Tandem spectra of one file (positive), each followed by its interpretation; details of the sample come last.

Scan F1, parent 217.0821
(56.0500, 74) (C3H6N+); (102.0551, 135) (C4H8NO2+); (112.0759, 347) (C6H10NO+); (130.0503, 999) (C5H8NO3+ (loss of C3H5NO2)); (131.0536, 71); (132.0657, 23); (143.0820, 92) (C6H11N2O2+ (loss of C2H2O3)); (175.1082, 41); (189.0875, 117) (C7H13N2O4+ (loss of CO)); (217.0820, 28) (C8H13N2O5+ (precursor))
Interpretation: The ion is C8H13N2O5+. Class: Carboxylic acids and derivatives. Retention 84 s.

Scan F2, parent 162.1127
(60.0813, 172) (C3H10N+); (61.0846, 6); (85.0286, 50) (C4H5O2+ (loss of C3H11NO)); (102.0915, 54) (C5H12NO+ (loss of C2H4O2)); (103.0392, 225) (C4H7O3+ (loss of C3H9N)); (104.0425, 11); (162.1126, 999) (C7H16NO3+ (precursor))
Interpretation: The ion is C7H16NO3+. Retention 39 s.

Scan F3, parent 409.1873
(146.0603, 130) (C9H8NO+); (159.0917, 27); (188.0711, 999) (C11H10NO2+); (189.0745, 107); (205.0976, 332) (C11H13N2O2+); (206.1013, 44)
Interpretation: The ion is C22H25N4O4+. Class: Indoles and derivatives. Retention 165 s.
Candidates for C11H12N2O2 [2M+H]+, with the chance of each: Tryptophan, NC(Cc1c[nH]c2ccccc12)C(=O)O (0.30); not listed (0.70)

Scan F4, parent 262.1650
(56.0500, 41) (C3H6N+); (60.0813, 121) (C3H10N+); (70.0655, 124) (C4H8N+); (85.0286, 966) (C4H5O2+); (86.0319, 41); (102.0551, 60) (C4H8NO2+); (112.0759, 318) (C6H10NO+); (130.0503, 999) (C5H8NO3+); (145.0499, 206) (C6H9O4+); (157.0974, 79); (175.1079, 55); (199.1082, 79); (217.1184, 108); (262.1651, 778) (C12H24NO5+ (precursor))
Interpretation: Lipid: CAR 5:0;O (C12H23NO5, [M+H]+). Retention 65 s.

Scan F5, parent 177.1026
(55.9349, 8); (58.0656, 6); (70.0654, 8) (C4H8N+); (80.0497, 141) (C5H6N+ (loss of C5H7NO)); (81.0530, 7); (91.0544, 7); (98.0602, 61) (C5H8NO+ (loss of C5H5N)); (119.0495, 15); (128.9511, 22); (135.9456, 11); (146.0603, 20) (C9H8NO+ (loss of CH5N)); (146.9618, 12); (172.9526, 19); (177.1026, 999) (C10H13N2O+ (precursor))
Interpretation: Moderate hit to cotinine, CN1C(=O)CCC1c1cccnc1; C10H12N2O as [M+H]+. The formula is firmer than the structure. (Organoheterocyclic compounds / Pyridines and derivatives). Retention 53 s.

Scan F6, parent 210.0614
(111.0079, 45) (C5H3O3+ (loss of CH9NO4)); (129.0186, 999) (C5H5O4+ (loss of CH7NO3)); (130.0220, 65); (139.0030, 186); (147.0292, 502) (C5H7O5+ (loss of CH5NO2)); (148.0325, 33); (157.0134, 438) (C6H5O5+ (loss of 2 H2O + NH3)); (158.0167, 30); (175.0241, 108) (C6H7O6+ (loss of H2O + NH3)); (193.0348, 30) (C6H9O7+ (loss of NH3))
Interpretation: [M+NH4]+, C6H8O7, O=C(O)CC(O)(CC(=O)O)C(=O)O, Citric acid [level 2]. (Organic acids and derivatives > Carboxylic acids and derivatives). Retention 54 s.

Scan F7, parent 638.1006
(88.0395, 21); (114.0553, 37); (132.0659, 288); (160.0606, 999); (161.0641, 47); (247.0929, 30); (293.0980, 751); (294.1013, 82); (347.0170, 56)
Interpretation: Unassigned. Retention 110 s.

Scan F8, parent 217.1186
(60.0813, 63) (C3H10N+); (70.0655, 521) (C4H8N+); (85.0286, 604) (C4H5O2+); (112.0759, 999) (C6H10NO+); (113.0792, 70); (115.0869, 100) (C5H11N2O+); (116.0709, 25) (C5H10NO2+); (129.1025, 39) (C6H13N2O+ (loss of C3H4O3)); (130.0503, 63); (157.0974, 144) (C7H13N2O2+ (loss of C2H4O2)); (159.0654, 99) (C7H11O4+ (loss of C2H6N2)); (175.1081, 170) (C7H15N2O3+ (loss of C2H2O)); (199.1084, 39) (C9H15N2O3+ (loss of H2O)); (217.1185, 26) (C9H17N2O4+ (precursor))
Interpretation: C9H16N2O4, seen as [M+H]+. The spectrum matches 2,5-Bis(acetylamino)pentanoic acid, CC(=O)NCCCC(NC(C)=O)C(=O)O (MSI level 2). Belongs to Carboxylic acids and derivatives. Retention 67 s.

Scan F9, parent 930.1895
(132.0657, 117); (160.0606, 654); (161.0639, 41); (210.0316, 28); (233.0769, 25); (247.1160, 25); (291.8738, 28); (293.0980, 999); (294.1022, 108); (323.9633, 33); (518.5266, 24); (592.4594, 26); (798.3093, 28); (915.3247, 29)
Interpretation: Unknown. Retention 114 s.

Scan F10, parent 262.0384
(60.0813, 45); (85.0286, 232) (C4H5O2+); (86.0966, 33); (102.0553, 63) (C4H8NO2+); (119.0496, 46) (C8H7O+); (123.0444, 42) (C7H7O2+); (130.0503, 999) (C5H8NO3+); (136.0762, 540) (C8H10NO+); (147.0446, 35); (164.9304, 46); (216.0327, 629) (C8H10NO4S+ (loss of CH2O2)); (217.0361, 52); (217.0817, 33); (262.0386, 83) (C9H12NO6S+ (precursor))
Interpretation: Ion C9H12NO6S+, likely [M+H]+ of C9H11NO6S; structure open. Class: Carboxylic acids and derivatives. Retention 62 s.
Candidates for C9H11NO6S [M+H]+, with the chance of each: tyrosine O-sulfate, NC(Cc1ccc(OS(=O)(=O)O)cc1)C(=O)O (0.49); N-sulfotyrosine, O=C(O)C(Cc1ccc(O)cc1)NS(=O)(=O)O (0.12); not listed (0.39)

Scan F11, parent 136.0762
(87.0999, 40); (91.0543, 999) (C7H7+ (loss of CH3NO)); (92.0577, 78); (109.0651, 32); (118.0654, 39); (119.0495, 691) (C8H7O+ (loss of NH3)); (120.0528, 57); (136.0762, 878) (C8H10NO+ (precursor))
Interpretation: The ion is C8H10NO+. May be an in-source fragment. Retention 57 s.

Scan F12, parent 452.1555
(85.0287, 90) (C4H5O2+); (113.0237, 56) (C5H5O3+); (121.0653, 147) (C8H9O+); (131.0344, 77) (C5H7O4+); (137.0599, 41) (C8H9O2+); (141.0188, 130) (C6H5O4+); (149.0600, 753) (C9H9O2+); (150.0634, 96); (159.0300, 34); (165.0550, 174) (C9H9O3+); (259.0967, 999) (C15H15O4+); (260.1004, 200); (266.7798, 33); (404.1474, 41)
Interpretation: Ion C21H26NO10+, likely [M+NH4]+ of C21H22O10; structure open. Retention 251 s.
Candidates for C21H22O10 [M+NH4]+, with the chance of each: CC(C(=O)c1ccc(OC2OC(C(=O)O)C(O)C(O)C2O)cc1O)c1ccc(O)cc1 (0.16); O=C(CCc1ccccc1O)c1cc(O)ccc1OC1OC(C(=O)O)C(O)C(O)C1O (0.05); O=C(CCc1ccccc1O)c1cc(OC2OC(C(=O)O)C(O)C(O)C2O)ccc1O (0.04); not listed (0.75)

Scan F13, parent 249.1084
(70.0655, 29); (80.9481, 116); (82.9451, 30); (85.0286, 25); (88.0758, 21); (116.0709, 999) (C5H10NO2+); (117.0741, 54); (118.0865, 159) (C5H12NO2+); (132.0659, 105) (C5H10NO3+); (134.0329, 332); (160.0606, 179) (C6H10NO4+ (loss of C3H7NO2)); (191.0408, 30); (249.1083, 213) (C9H17N2O6+ (precursor))
Interpretation: Ion C9H17N2O6+, likely [M+H]+ of C9H16N2O6; structure open. Class: Carboxylic acids and derivatives. Retention 42 s.
Candidates for C9H16N2O6 [M+H]+, with the chance of each: 2-[2-[bis(carboxymethyl)amino]ethyl-methylamino]acetic acid, CN(CCN(CC(=O)O)CC(=O)O)CC(=O)O (0.44); not listed (0.56)

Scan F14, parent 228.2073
(72.0811, 999) (C4H10N+); (81.0702, 65) (C6H9+); (90.9769, 115); (91.8918, 64); (109.0651, 149) (C7H9O+); (109.1014, 63) (C8H13+); (119.0857, 63) (C9H11+); (123.0808, 83) (C8H11O+); (156.1383, 586) (C9H18NO+ (loss of C3H8N2)); (158.8030, 61); (163.9654, 112); (169.0862, 76); (183.1496, 660) (C10H19N2O+ (loss of C2H7N)); (184.1533, 68)
Interpretation: The ion is C12H26N3O+. Retention 264 s.

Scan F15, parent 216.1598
(67.0546, 52) (C5H7+); (69.0703, 77) (C5H9+); (80.9481, 263); (90.9768, 78); (93.0700, 53) (C7H9+); (97.0650, 65) (C6H9O+); (107.0858, 81) (C8H11+); (135.1172, 270) (C10H15+ (loss of CH7NO3)); (152.1436, 179) (C10H18N+ (loss of CH2O2 + H2O)); (153.1277, 154) (C10H17O+ (loss of CH5NO2)); (170.1543, 92) (C10H20NO+ (loss of CH2O2)); (180.1387, 95) (C11H18NO+ (loss of 2 H2O)); (198.1495, 999) (C11H20NO2+ (loss of H2O)); (199.1530, 180)
Interpretation: Ion C11H22NO3+, likely [M+H]+ of C11H21NO3; structure open. Retention 249 s.
Candidates for C11H21NO3 [M+H]+, with the chance of each: 11-amino-11-oxoundecanoic acid, NC(=O)CCCCCCCCCC(=O)O (in silico) (0.17); not listed (0.83)

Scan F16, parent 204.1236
(56.0500, 94) (C3H6N+); (72.0811, 91) (C4H10N+); (81.0700, 106) (C6H9+); (102.0552, 134) (C4H8NO2+); (109.0650, 748) (C7H9O+ (loss of C2H9NO3)); (123.0806, 270) (C8H11O+ (loss of CH7NO3)); (130.0503, 999) (C5H8NO3+ (loss of C4H10O)); (144.0809, 87); (146.0604, 672); (159.0916, 90); (169.0861, 756) (C9H13O3+ (loss of H2O + NH3)); (170.0897, 89); (188.0710, 826); (204.1236, 94) (C9H18NO4+ (precursor))
Interpretation: The ion is C9H18NO4+. Retention 188 s.

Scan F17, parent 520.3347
(84.0810, 52); (86.0966, 54); (87.0442, 85) (C4H7O2+); (89.0598, 999) (C4H9O2+); (90.0632, 49); (110.0716, 98); (129.1026, 32); (131.0706, 30); (133.0863, 720) (C6H13O3+); (134.0897, 25); (177.1124, 164) (C8H17O4+); (221.1385, 35); (283.1746, 27); (503.3070, 78) (C22H47O12+ (loss of NH3))
Interpretation: The ion is C22H50NO12+. Class: Organooxygen compounds. Retention 205 s.

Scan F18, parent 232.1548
(55.0548, 56) (C4H7+); (59.0497, 54) (C3H7O+); (79.0545, 76) (C6H7+); (95.0857, 172) (C7H11+); (97.0649, 999) (C6H9O+); (98.0683, 93); (99.0442, 223) (C5H7O2+); (101.0598, 163) (C5H9O2+); (109.1014, 84) (C8H13+); (115.0756, 82) (C6H11O2+); (123.0810, 135) (C8H11O+); (137.0966, 132) (C9H13O+ (loss of C2H9NO3)); (157.0864, 76) (C8H13O3+ (loss of C3H9NO)); (215.1279, 57) (C11H19O4+ (loss of NH3))
Interpretation: The ion is C11H22NO4+. Retention 260 s.

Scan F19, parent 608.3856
(87.0442, 135) (C4H7O2+); (89.0598, 999) (C4H9O2+); (90.0632, 37); (107.0706, 22); (130.0867, 26); (131.0706, 48); (133.0863, 636) (C6H13O3+); (134.0895, 52); (160.0607, 22); (175.0968, 29); (177.1126, 153) (C8H17O4+)
Interpretation: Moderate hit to HO-PEG13-OH, OCCOCCOCCOCCOCCOCCOCCOCCOCCOCCOCCOCCOCCO; C26H54O14 as [M+NH4]+. The formula is firmer than the structure. Retention 211 s.

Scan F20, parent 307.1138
(59.0497, 45) (C3H7O+); (74.0604, 40) (C3H8NO+); (86.0602, 129) (C4H8NO+); (88.0395, 142) (C3H6NO2+); (102.0551, 161) (C4H8NO2+); (114.0553, 144) (C5H8NO2+); (128.0710, 96) (C6H10NO2+); (132.0659, 598) (C5H10NO3+); (146.0815, 287) (C6H12NO3+); (160.0606, 999) (C6H10NO4+); (161.0638, 65); (174.0765, 949) (C7H12NO4+); (175.0799, 79); (307.1137, 189) (C11H19N2O8+ (precursor))
Interpretation: Ion C11H19N2O8+, likely [M+H]+ of C11H18N2O8; structure open. Class: Carboxylic acids and derivatives. Retention 56 s.
Candidates for C11H18N2O8 [M+H]+, with the chance of each: CC(C(=O)O)N(CCN(CC(=O)O)CC(=O)O)CC(=O)O (0.14); COC(=O)CN(CCN(CC(=O)O)CC(=O)O)CC(=O)O (in silico) (0.04); CC(CN(CC(=O)O)CC(=O)O)N(CC(=O)O)CC(=O)O (0.03); not listed (0.79)

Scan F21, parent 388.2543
(87.0442, 39); (89.0598, 999) (C4H9O2+ from *CCOCCO); (90.0631, 46); (133.0863, 646) (C6H13O3+ from *CCOCCOCCO); (134.0896, 42); (177.1125, 166) (C8H17O4+ from *CCOCCOCCOCCO); (221.1385, 24); (283.1754, 25); (371.2278, 207) (C16H35O9+ (loss of NH3)); (372.2312, 43)
Interpretation: Best structure, with high confidence: Octaethylene glycol, OCCOCCOCCOCCOCCOCCOCCOCCO (C16H34O9, [M+NH4]+). Class: Organooxygen compounds. Retention 189 s.
Candidates for C16H34O9 [M+NH4]+, with the chance of each: Octaethylene glycol, OCCOCCOCCOCCOCCOCCOCCOCCO (0.90); not listed (0.10)

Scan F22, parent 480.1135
(85.0287, 111) (C4H5O2+); (131.0343, 93) (C5H7O4+); (132.8711, 62); (141.0186, 110) (C6H5O4+); (199.8210, 80); (215.0705, 162) (C13H11O3+); (229.0574, 66); (241.0494, 91) (C14H9O4+); (243.0654, 119) (C14H11O4+); (269.0444, 999) (C15H9O5+); (270.0483, 208); (287.0551, 364) (C15H11O6+); (288.0578, 95); (470.1217, 65)
Interpretation: Ion C21H22NO12+, likely [M+NH4]+ of C21H18O12; structure open. Retention 212 s.

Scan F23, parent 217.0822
(56.0500, 111) (C3H6N+); (58.0656, 95) (C3H8N+); (70.0655, 89) (C4H8N+); (80.9481, 56); (90.0551, 60) (C3H8NO2+); (102.0551, 999) (C4H8NO2+); (116.0709, 55) (C5H10NO2+); (143.0819, 305) (C6H11N2O2+ (loss of C2H2O3)); (158.0814, 112) (C7H12NO3+ (loss of CHNO2)); (171.0767, 102) (C7H11N2O3+ (loss of CH2O2)); (172.9526, 52); (189.0875, 874) (C7H13N2O4+ (loss of CO)); (190.0910, 70); (217.0821, 158) (C8H13N2O5+ (precursor))
Interpretation: Ion C8H13N2O5+, likely [M+H]+ of C8H12N2O5; structure open. Class: Carboxylic acids and derivatives. Retention 41 s.
Candidates, with the chance of each: Ethylenediaminetriacetic acid, O=C(O)CNCCN(CC(=O)O)CC(=O)O as [M+H-H2O]+ (0.06); 2-[4-(carboxymethyl)-3-oxopiperazin-1-yl]acetic acid, O=C(O)CN1CCN(CC(=O)O)C(=O)C1 as [M+H]+ (0.04); not listed (0.90)

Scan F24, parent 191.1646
(57.0704, 196) (C4H9+); (58.0657, 62); (59.0497, 999) (C3H7O+); (60.0530, 44); (86.9928, 31); (100.0245, 72); (105.0036, 30); (110.0089, 58); (119.0494, 22); (128.0196, 772); (129.0204, 57); (133.0655, 91); (146.0303, 147); (151.0355, 151)
Interpretation: Ion C10H23O3+, likely [M+H]+ of C10H22O3; structure open. Class: Organooxygen compounds. Retention 281 s.
Candidates for C10H22O3 [M+H]+, with the chance of each: 1-(1-butoxypropan-2-yloxy)propan-2-ol, CCCCOCC(C)OCC(C)O (0.27); 2-(2-butoxypropoxy)propan-1-ol, CCCCOC(C)COC(C)CO (0.05); 3-(3-butoxypropoxy)propan-1-ol, CCCCOCCCOCCCO (in silico) (0.03); 1-(2-butoxypropoxy)propan-2-ol, CCCCOC(C)COCC(C)O (0.03); not listed (0.62)

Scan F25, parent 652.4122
(87.0443, 142) (C4H7O2+); (89.0598, 999) (C4H9O2+); (90.0632, 36); (133.0863, 741) (C6H13O3+); (134.0896, 50); (175.0966, 28); (177.1124, 131) (C8H17O4+); (182.0428, 27); (197.2520, 27); (285.7249, 30); (315.0799, 200); (316.0834, 66); (352.1072, 27); (359.0444, 54)
Interpretation: The ion is C28H62NO15+. Class: Organooxygen compounds. Retention 214 s.

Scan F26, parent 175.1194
(60.0561, 474); (70.0655, 999) (C4H8N+); (71.0688, 36); (72.0811, 45) (C4H10N+); (112.0759, 412); (112.0870, 52) (C5H10N3+ (loss of CH5NO2)); (113.0712, 195) (C5H9N2O+ (loss of CH6N2O)); (114.0552, 77); (115.0869, 76) (C5H11N2O+ (loss of CH4N2O)); (116.0709, 527) (C5H10NO2+ (loss of CH5N3)); (130.0979, 164) (C5H12N3O+ (loss of CH3NO)); (158.0926, 148) (C6H12N3O2+ (loss of NH3)); (159.0766, 359); (175.1194, 630) (C6H15N4O2+ (precursor))
Interpretation: Level 3: C6H14N4O2 | [M+H]+ | Arginine or isomer | N=C(N)NCCCC(N)C(=O)O. Compound class: Organic acids and derivatives / Carboxylic acids and derivatives. Retention 42 s.

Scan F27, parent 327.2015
(87.0441, 29); (89.0598, 999) (C4H9O2+ from *CCOCCO); (90.0632, 60); (107.0704, 33); (130.0868, 22); (133.0863, 596) (C6H13O3+ from *CCOCCOCCO); (134.0477, 85); (134.0897, 39); (149.0710, 53); (177.1125, 113) (C8H17O4+ from *CCOCCOCCOCCO); (239.1487, 26); (247.1191, 398) (C11H19O6+ (loss of C3H12O2)); (248.1232, 64); (327.2012, 77) (C14H31O8+ (precursor))
Interpretation: Best structure, with high confidence: heptaethylene glycol, OCCOCCOCCOCCOCCOCCOCCO (C14H30O8, [M+H]+). Class: Organooxygen compounds. Retention 183 s.
Candidates for C14H30O8 [M+H]+, with the chance of each: heptaethylene glycol, OCCOCCOCCOCCOCCOCCOCCO (0.96); not listed (0.04)

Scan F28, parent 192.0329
(58.9955, 58) (C2H3S+); (86.9901, 86) (C3H3OS+); (88.0394, 291) (C3H6NO2+); (100.0217, 217) (C4H6NS+ (loss of C2H4O4)); (105.0007, 114) (C3H5O2S+ (loss of C3H5NO2)); (107.9600, 196); (128.0200, 45); (132.9876, 38); (146.0274, 999) (C5H8NO2S+ (loss of CH2O2)); (147.0306, 61); (151.9499, 37); (169.9605, 34); (174.1492, 41); (192.0329, 97) (C6H10NO4S+ (precursor))
Interpretation: Ion C6H10NO4S+, likely [M+H]+ of C6H9NO4S; structure open. Class: Carboxylic acids and derivatives. Retention 45 s.
Candidates for C6H9NO4S [M+H]+, with the chance of each: 2-methyl-1,3-thiazolidine-2,4-dicarboxylic acid, CC1(C(=O)O)NC(C(=O)O)CS1 (0.50); 2-(carboxymethyl)-1,3-thiazolidine-4-carboxylic acid, O=C(O)CC1NC(C(=O)O)CS1 (0.08); 2-methyl-1,3-thiazolidine-2,5-dicarboxylic acid, CC1(C(=O)O)NCC(C(=O)O)S1 (0.05); thiomorpholine-3,5-dicarboxylic acid, O=C(O)C1CSCC(C(=O)O)N1 (0.04); not listed (0.33)

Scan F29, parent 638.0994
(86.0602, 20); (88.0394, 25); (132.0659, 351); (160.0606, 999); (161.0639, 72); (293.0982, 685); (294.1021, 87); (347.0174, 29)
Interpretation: No confident match or formula. Retention 99 s.

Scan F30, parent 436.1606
(85.0285, 149) (C4H5O2+); (107.0493, 566) (C7H7O+); (113.0235, 90) (C5H5O3+); (123.0443, 791) (C7H7O2+); (124.0478, 70); (131.0343, 107) (C5H7O4+); (133.0651, 292) (C9H9O+); (141.0186, 215) (C6H5O4+); (147.0444, 87) (C9H7O2+); (159.0289, 123) (C6H7O5+); (243.1017, 999) (C15H15O3+); (244.1052, 149); (308.1043, 144) (C19H16O4+•); (383.1128, 61) (C21H19O7+ (loss of 2 H2O + NH3))
Interpretation: Ion C21H26NO9+, likely [M+NH4]+ of C21H22O9; structure open. Class: Isoflavonoids. Retention 235 s.
Candidates for C21H22O9 [M+NH4]+, with the chance of each: Equol 7-O-glucuronide, O=C(O)C1OC(Oc2ccc3c(c2)OCC(c2ccc(O)cc2)C3)C(O)C(O)C1O (0.27); Equol 4'-O-glucuronide, O=C(O)C1OC(Oc2ccc(C3COc4cc(O)ccc4C3)cc2)C(O)C(O)C1O (0.09); not listed (0.64)

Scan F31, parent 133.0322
(57.0340, 44) (C3H5O+ (loss of C2H4OS)); (58.9955, 63) (C2H3S+ (loss of C3H6O2)); (61.0111, 538) (C2H5S+ (loss of C3H4O2)); (70.0655, 61); (74.0240, 79); (75.0266, 50) (C3H7S+ (loss of C2H2O2)); (85.0108, 67) (C4H5S+ (loss of CH4O2)); (85.0286, 132) (C4H5O2+ (loss of CH4S)); (87.0265, 999) (C4H7S+ (loss of CH2O2)); (88.0394, 66); (90.0551, 628); (105.0007, 62) (C3H5O2S+ (loss of C2H4)); (105.0371, 56) (C4H9OS+ (loss of CO)); (133.0322, 579) (C5H9O2S+ (precursor))
Interpretation: The ion is C5H9O2S+. Retention 52 s.

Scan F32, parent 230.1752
(107.0857, 61) (C8H11+); (109.1013, 95) (C8H13+); (111.0805, 87) (C7H11O+); (119.0858, 80) (C9H11+); (121.1014, 281) (C9H13+); (135.1172, 84) (C10H15+ (loss of C2H9NO3)); (137.0965, 403) (C9H13O+ (loss of C3H11NO2)); (149.1326, 200) (C11H17+ (loss of CH7NO3)); (153.1278, 63) (C10H17O+ (loss of C2H7NO2)); (177.1276, 357) (C12H17O+ (loss of 2 H2O + NH3)); (178.1309, 66); (195.1385, 999) (C12H19O2+ (loss of H2O + NH3)); (196.1418, 146); (213.1489, 141) (C12H21O3+ (loss of NH3))
Interpretation: Ion C12H24NO3+, likely [M+NH4]+ of C12H20O3; structure open. Class: Lactones. Retention 283 s.

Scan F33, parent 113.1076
(58.0656, 157) (C3H8N+ (loss of C3H5N)); (69.0451, 88) (C3H5N2+ (loss of C3H8)); (70.0655, 908) (C4H8N+ (loss of C2H5N)); (71.0294, 598); (72.0811, 452) (C4H10N+ (loss of C2H3N)); (72.9375, 132); (79.0545, 79); (80.0346, 148); (85.0762, 266) (C4H9N2+ (loss of C2H4)); (86.0602, 98); (90.9478, 69); (96.0808, 999) (C6H10N+ (loss of NH3)); (97.0843, 77); (113.1075, 548) (C6H13N2+ (precursor))
Interpretation: The ion is C6H13N2+. Retention 279 s.

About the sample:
Organism or sample type: Rattus norvegicus
Mass spectrometer: Q Exactive
Sample metadata: sex: male
Title: Nicotine Feeding Response Metabolomics
